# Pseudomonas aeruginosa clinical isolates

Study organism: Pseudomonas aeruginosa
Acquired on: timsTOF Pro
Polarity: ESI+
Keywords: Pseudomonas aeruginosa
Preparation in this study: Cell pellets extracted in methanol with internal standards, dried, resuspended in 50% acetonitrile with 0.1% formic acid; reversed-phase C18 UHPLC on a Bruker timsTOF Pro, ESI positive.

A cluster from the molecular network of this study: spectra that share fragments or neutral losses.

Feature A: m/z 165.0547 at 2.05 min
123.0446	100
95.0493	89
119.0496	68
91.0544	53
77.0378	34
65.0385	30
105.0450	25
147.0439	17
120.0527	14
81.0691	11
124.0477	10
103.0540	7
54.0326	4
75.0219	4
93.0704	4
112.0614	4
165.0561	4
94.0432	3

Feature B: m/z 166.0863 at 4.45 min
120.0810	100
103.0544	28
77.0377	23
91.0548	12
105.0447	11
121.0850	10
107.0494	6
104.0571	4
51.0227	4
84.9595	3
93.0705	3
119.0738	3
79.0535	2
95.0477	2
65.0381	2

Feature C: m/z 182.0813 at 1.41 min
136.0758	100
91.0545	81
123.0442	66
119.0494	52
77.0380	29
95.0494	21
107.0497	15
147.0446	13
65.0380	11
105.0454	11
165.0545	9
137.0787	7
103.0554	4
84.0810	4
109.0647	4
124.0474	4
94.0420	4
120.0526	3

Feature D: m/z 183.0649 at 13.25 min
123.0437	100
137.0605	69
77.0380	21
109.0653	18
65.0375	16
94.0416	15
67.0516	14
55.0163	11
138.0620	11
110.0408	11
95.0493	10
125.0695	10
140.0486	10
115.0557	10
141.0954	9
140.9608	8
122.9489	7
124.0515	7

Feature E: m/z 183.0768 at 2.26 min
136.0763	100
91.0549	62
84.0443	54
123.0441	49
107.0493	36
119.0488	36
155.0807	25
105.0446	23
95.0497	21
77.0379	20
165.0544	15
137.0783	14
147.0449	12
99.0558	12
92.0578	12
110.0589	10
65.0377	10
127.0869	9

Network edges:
B to C: +15.9950, +O
C to E: +0.9955, +N -CH
A to C: +17.0266, +H3N
A to D: +18.0103, +H2O

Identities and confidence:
C: The precursor loses CH2O2 (formic acid (or H2O + CO)) to 136.0758. Characteristic ions: 136.0758 tyrosine immonium, 91.0545 benzyl/tropylium. [M+H]+ of Tyrosine (C9H11NO3); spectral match. NC(Cc1ccc(O)cc1)C(=O)O. (Carboxylic acids and derivatives)
B: C9H11NO2, seen as [M+H]+; assigned to Phenylalanine, NC(Cc1ccccc1)C(=O)O. Likely class: Carboxylic acids and derivatives.
E: Peaks explained: 123.0441 C7H7O2+, 107.0493 C7H7O+, 105.0446 C6H5N2+, 91.0549 C7H7+. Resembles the [M+H]+ spectrum of Tyrosine (NC(Cc1ccc(O)cc1)C(=O)O, m/z 182.0812); the precursor differs by +N -CH. (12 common, 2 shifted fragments) Ion C8H11N2O3+, neutral C8H10N2O3. Treat the relationship as a lead only.
A: Peaks explained: 123.0446 C7H7O2+, 119.0496 C8H7O+, 95.0493 C6H7O+. Composition C9H9O3+; not identified further. (p = 1.00)
D: Composition C9H11O4+; not identified further. (p = 1.00)
